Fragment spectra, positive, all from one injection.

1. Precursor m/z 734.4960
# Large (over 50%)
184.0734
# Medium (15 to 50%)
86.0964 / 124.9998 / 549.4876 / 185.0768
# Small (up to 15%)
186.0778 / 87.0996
Ion C38H73NO10P+, likely [M+H]+ of C38H72NO10P; structure open. Class: Glycerophospholipids. Estimated probability 0.99.
Annotated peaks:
- m/z 549.4876 C35H65O4+
- m/z 184.0734 C5H15NO4P+
- m/z 124.9998 C2H6O4P+
- m/z 86.0964 C5H12N+

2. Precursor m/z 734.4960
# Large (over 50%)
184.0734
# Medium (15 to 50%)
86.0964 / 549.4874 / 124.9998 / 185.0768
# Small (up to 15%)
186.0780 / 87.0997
Ion C38H73NO10P+, likely [M+H]+ of C38H72NO10P; structure open. Estimated probability 0.99.
Annotated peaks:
- m/z 549.4874 C35H65O4+
- m/z 184.0734 C5H15NO4P+
- m/z 124.9998 C2H6O4P+
- m/z 86.0964 C5H12N+

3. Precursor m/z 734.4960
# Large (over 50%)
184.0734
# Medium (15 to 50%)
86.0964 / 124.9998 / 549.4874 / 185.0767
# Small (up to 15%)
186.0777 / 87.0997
Ion C38H73NO10P+, likely [M+H]+ of C38H72NO10P; structure open. Class: Glycerophospholipids. Estimated probability 0.99.
Annotated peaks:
- m/z 549.4874 C35H65O4+
- m/z 184.0734 C5H15NO4P+
- m/z 124.9998 C2H6O4P+
- m/z 86.0964 C5H12N+

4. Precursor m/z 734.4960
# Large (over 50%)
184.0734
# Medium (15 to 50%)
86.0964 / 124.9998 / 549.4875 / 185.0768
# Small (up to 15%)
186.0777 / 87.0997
Ion C38H73NO10P+, likely [M+H]+ of C38H72NO10P; structure open. Estimated probability 0.99.
Annotated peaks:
- m/z 549.4875 C35H65O4+
- m/z 184.0734 C5H15NO4P+
- m/z 124.9998 C2H6O4P+
- m/z 86.0964 C5H12N+

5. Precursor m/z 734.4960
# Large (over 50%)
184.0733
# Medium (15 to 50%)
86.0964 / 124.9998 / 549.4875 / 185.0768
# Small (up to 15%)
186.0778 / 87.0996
Ion C38H73NO10P+, likely [M+H]+ of C38H72NO10P; structure open. Estimated probability 0.99.
Annotated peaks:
- m/z 549.4875 C35H65O4+
- m/z 184.0733 C5H15NO4P+
- m/z 124.9998 C2H6O4P+
- m/z 86.0964 C5H12N+

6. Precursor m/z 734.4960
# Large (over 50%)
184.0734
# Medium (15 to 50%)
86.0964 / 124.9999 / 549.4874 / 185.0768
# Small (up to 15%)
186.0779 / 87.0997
Ion C38H73NO10P+, likely [M+H]+ of C38H72NO10P; structure open. Estimated probability 0.99.
Annotated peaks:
- m/z 549.4874 C35H65O4+
- m/z 184.0734 C5H15NO4P+
- m/z 124.9999 C2H6O4P+
- m/z 86.0964 C5H12N+

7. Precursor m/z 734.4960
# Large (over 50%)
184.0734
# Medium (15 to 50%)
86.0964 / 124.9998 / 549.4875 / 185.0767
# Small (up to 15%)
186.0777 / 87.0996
Ion C38H73NO10P+, likely [M+H]+ of C38H72NO10P; structure open. Class: Glycerophospholipids. Estimated probability 0.99.
Annotated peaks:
- m/z 549.4875 C35H65O4+
- m/z 184.0734 C5H15NO4P+
- m/z 124.9998 C2H6O4P+
- m/z 86.0964 C5H12N+

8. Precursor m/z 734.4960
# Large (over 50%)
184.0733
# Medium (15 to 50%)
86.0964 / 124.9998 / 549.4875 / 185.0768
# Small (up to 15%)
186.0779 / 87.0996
Ion C38H73NO10P+, likely [M+H]+ of C38H72NO10P; structure open. Estimated probability 0.99.
Annotated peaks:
- m/z 549.4875 C35H65O4+
- m/z 184.0733 C5H15NO4P+
- m/z 124.9998 C2H6O4P+
- m/z 86.0964 C5H12N+

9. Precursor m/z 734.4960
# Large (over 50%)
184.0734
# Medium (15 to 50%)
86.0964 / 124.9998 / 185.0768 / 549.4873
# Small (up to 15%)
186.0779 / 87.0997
Ion C38H73NO10P+, likely [M+H]+ of C38H72NO10P; structure open. Estimated probability 0.99.
Annotated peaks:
- m/z 549.4873 C35H65O4+
- m/z 184.0734 C5H15NO4P+
- m/z 124.9998 C2H6O4P+
- m/z 86.0964 C5H12N+

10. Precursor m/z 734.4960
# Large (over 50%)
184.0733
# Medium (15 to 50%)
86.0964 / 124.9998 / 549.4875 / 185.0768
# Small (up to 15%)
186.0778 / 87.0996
Ion C38H73NO10P+, likely [M+H]+ of C38H72NO10P; structure open. Estimated probability 0.99.
Annotated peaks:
- m/z 549.4875 C35H65O4+
- m/z 184.0733 C5H15NO4P+
- m/z 124.9998 C2H6O4P+
- m/z 86.0964 C5H12N+

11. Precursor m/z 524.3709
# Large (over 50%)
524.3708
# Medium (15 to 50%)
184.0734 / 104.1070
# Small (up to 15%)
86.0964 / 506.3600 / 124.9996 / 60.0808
Fragments are those of a lysophosphatidylcholine. Mass fits LPC 18:0, C26H54NO7P, as [M+H]+. Branching and the place of the chain on the backbone are not determined.
Annotated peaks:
- m/z 524.3708 C26H55NO7P+ precursor
- m/z 506.3600 C26H53NO6P+ loss of H2O
- m/z 184.0734 C5H15NO4P+
- m/z 124.9996 C2H6O4P+
- m/z 104.1070 C5H14NO+
- m/z 86.0964 C5H12N+
- m/z 60.0808 C3H10N+

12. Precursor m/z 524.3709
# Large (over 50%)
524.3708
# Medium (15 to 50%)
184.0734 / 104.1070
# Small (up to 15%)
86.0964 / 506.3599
Ion formula C26H55NO7P+; adduct and structure open. Estimated probability 1.00.
Annotated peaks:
- m/z 524.3708 C26H55NO7P+ precursor
- m/z 506.3599 C26H53NO6P+ loss of H2O
- m/z 184.0734 C5H15NO4P+
- m/z 104.1070 C5H14NO+
- m/z 86.0964 C5H12N+

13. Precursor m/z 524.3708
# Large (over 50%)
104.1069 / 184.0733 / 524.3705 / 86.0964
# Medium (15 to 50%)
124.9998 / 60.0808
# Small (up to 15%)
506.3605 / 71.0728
[M+H]+ of LPC 18:0, C26H54NO7P (rule-based lipid annotation).
Annotated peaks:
- m/z 524.3705 C26H55NO7P+ precursor
- m/z 506.3605 C26H53NO6P+ loss of H2O
- m/z 184.0733 C5H15NO4P+
- m/z 124.9998 C2H6O4P+
- m/z 104.1069 C5H14NO+
- m/z 86.0964 C5H12N+
- m/z 60.0808 C3H10N+

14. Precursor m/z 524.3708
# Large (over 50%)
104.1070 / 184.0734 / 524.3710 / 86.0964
Ion formula C26H55NO7P+; adduct and structure open. Class: Glycerophospholipids. Estimated probability 1.00.
Annotated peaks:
- m/z 524.3710 C26H55NO7P+ precursor
- m/z 184.0734 C5H15NO4P+
- m/z 104.1070 C5H14NO+
- m/z 86.0964 C5H12N+

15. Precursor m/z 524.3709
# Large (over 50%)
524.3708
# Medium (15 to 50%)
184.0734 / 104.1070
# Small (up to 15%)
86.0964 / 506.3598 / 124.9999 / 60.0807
Fragments are those of a lysophosphatidylcholine. Mass fits LPC 18:0, C26H54NO7P, as [M+H]+. The spectrum gives chain length, not branching or attachment site.
Annotated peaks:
- m/z 524.3708 C26H55NO7P+ precursor
- m/z 506.3598 C26H53NO6P+ loss of H2O
- m/z 184.0734 C5H15NO4P+
- m/z 124.9999 C2H6O4P+
- m/z 104.1070 C5H14NO+
- m/z 86.0964 C5H12N+
- m/z 60.0807 C3H10N+

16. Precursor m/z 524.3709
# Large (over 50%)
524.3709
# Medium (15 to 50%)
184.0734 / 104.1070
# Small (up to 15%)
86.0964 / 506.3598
Ion formula C26H55NO7P+; adduct and structure open. Estimated probability 1.00.
Annotated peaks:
- m/z 524.3709 C26H55NO7P+ precursor
- m/z 506.3598 C26H53NO6P+ loss of H2O
- m/z 184.0734 C5H15NO4P+
- m/z 104.1070 C5H14NO+
- m/z 86.0964 C5H12N+

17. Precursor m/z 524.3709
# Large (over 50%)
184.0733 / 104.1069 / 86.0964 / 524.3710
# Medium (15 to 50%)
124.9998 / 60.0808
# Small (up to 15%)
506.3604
LPC 18:0, C26H54NO7P, [M+H]+; lysophosphatidylcholine by its class-specific fragments.
Annotated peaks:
- m/z 524.3710 C26H55NO7P+ precursor
- m/z 506.3604 C26H53NO6P+ loss of H2O
- m/z 184.0733 C5H15NO4P+
- m/z 124.9998 C2H6O4P+
- m/z 104.1069 C5H14NO+
- m/z 86.0964 C5H12N+
- m/z 60.0808 C3H10N+

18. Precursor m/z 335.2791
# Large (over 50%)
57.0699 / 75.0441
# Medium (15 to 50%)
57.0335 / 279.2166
Ion C18H39O5+, likely [M+H]+ of C18H38O5; structure open. Estimated probability 0.97.
Annotated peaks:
- m/z 279.2166 C14H31O5+ loss of C4H8
- m/z 75.0441 C3H7O2+
- m/z 57.0699 C4H9+
- m/z 57.0335 C3H5O+

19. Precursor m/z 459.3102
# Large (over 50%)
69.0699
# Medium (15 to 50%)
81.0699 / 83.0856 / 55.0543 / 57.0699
Ion formula probably C28H43O5+. Estimated probability 0.75.
Annotated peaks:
- m/z 83.0856 C6H11+
- m/z 81.0699 C6H9+
- m/z 69.0699 C5H9+
- m/z 57.0699 C4H9+
- m/z 55.0543 C4H7+

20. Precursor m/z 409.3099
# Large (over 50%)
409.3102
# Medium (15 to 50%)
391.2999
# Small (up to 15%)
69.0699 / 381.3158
Ion formula C28H41O2+; adduct and structure open. Estimated probability 0.98.
Annotated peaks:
- m/z 409.3102 C28H41O2+ precursor
- m/z 391.2999 C28H39O+ loss of H2O
- m/z 381.3158 C27H41O+ loss of CO
- m/z 69.0699 C5H9+

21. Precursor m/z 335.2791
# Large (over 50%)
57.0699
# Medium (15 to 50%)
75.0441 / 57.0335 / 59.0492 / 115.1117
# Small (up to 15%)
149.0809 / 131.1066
Ion C18H39O5+, likely [M+H]+ of C18H38O5; structure open. Estimated probability 0.75.
Annotated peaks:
- m/z 149.0809 C6H13O4+
- m/z 131.1066 C7H15O2+
- m/z 115.1117 C7H15O+
- m/z 75.0441 C3H7O2+
- m/z 59.0492 C3H7O+
- m/z 57.0699 C4H9+
- m/z 57.0335 C3H5O+

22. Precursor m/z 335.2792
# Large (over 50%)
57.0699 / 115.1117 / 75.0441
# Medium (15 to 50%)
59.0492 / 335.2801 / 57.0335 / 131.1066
Ion C18H39O5+, likely [M+H]+ of C18H38O5; structure open. Estimated probability 0.94.
Annotated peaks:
- m/z 335.2801 C18H39O5+ precursor
- m/z 131.1066 C7H15O2+
- m/z 115.1117 C7H15O+
- m/z 75.0441 C3H7O2+
- m/z 59.0492 C3H7O+
- m/z 57.0699 C4H9+
- m/z 57.0335 C3H5O+

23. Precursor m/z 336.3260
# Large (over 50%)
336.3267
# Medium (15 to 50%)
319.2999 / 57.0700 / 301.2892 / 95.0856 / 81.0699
Ion formula C22H42NO+; adduct and structure open. Estimated probability 0.93.
Annotated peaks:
- m/z 336.3267 C22H42NO+ precursor
- m/z 319.2999 C22H39O+ loss of NH3
- m/z 301.2892 C22H37+ loss of H2O + NH3
- m/z 95.0856 C7H11+
- m/z 81.0699 C6H9+
- m/z 57.0700 C4H9+

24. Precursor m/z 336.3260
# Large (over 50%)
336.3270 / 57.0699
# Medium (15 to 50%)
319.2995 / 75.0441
Ion formula C22H42NO+; adduct and structure open. Estimated probability 0.91.
Annotated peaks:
- m/z 336.3270 C22H42NO+ precursor
- m/z 319.2995 C22H39O+ loss of NH3
- m/z 57.0699 C4H9+

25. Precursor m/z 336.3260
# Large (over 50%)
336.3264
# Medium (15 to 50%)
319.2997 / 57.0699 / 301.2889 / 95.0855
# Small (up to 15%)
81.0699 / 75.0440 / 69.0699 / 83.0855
Ion formula C22H42NO+; adduct and structure open. Estimated probability 0.93.
Annotated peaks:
- m/z 336.3264 C22H42NO+ precursor
- m/z 319.2997 C22H39O+ loss of NH3
- m/z 301.2889 C22H37+ loss of H2O + NH3
- m/z 95.0855 C7H11+
- m/z 83.0855 C6H11+
- m/z 81.0699 C6H9+
- m/z 69.0699 C5H9+
- m/z 57.0699 C4H9+

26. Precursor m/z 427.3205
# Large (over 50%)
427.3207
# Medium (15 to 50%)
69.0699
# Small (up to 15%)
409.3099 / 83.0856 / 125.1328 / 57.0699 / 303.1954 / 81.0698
Ion formula C28H43O3+; adduct and structure open. Estimated probability 1.00.
Annotated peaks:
- m/z 427.3207 C28H43O3+ precursor
- m/z 409.3099 C28H41O2+ loss of H2O
- m/z 303.1954 C19H27O3+
- m/z 125.1328 C9H17+
- m/z 83.0856 C6H11+
- m/z 81.0698 C6H9+
- m/z 69.0699 C5H9+
- m/z 57.0699 C4H9+

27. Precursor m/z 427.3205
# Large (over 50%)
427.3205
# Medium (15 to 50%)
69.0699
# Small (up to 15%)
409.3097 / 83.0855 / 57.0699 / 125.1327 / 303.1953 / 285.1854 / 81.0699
Ion formula C28H43O3+; adduct and structure open. Estimated probability 1.00.
Annotated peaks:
- m/z 427.3205 C28H43O3+ precursor
- m/z 409.3097 C28H41O2+ loss of H2O
- m/z 303.1953 C19H27O3+
- m/z 285.1854 C19H25O2+
- m/z 125.1327 C9H17+
- m/z 83.0855 C6H11+
- m/z 81.0699 C6H9+
- m/z 69.0699 C5H9+
- m/z 57.0699 C4H9+

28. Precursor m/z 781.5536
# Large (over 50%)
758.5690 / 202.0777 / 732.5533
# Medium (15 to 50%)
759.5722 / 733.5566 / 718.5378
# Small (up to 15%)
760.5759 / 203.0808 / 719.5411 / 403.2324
Unknown.

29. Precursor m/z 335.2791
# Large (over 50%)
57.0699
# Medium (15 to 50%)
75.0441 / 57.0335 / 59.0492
Ion formula C18H39O5+; adduct and structure open. Estimated probability 0.96.
Annotated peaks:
- m/z 75.0441 C3H7O2+
- m/z 59.0492 C3H7O+
- m/z 57.0699 C4H9+
- m/z 57.0335 C3H5O+

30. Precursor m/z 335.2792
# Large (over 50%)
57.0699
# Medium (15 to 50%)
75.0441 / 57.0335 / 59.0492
Ion formula C18H39O5+; adduct and structure open. Estimated probability 0.96.
Annotated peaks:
- m/z 75.0441 C3H7O2+
- m/z 59.0492 C3H7O+
- m/z 57.0699 C4H9+
- m/z 57.0335 C3H5O+
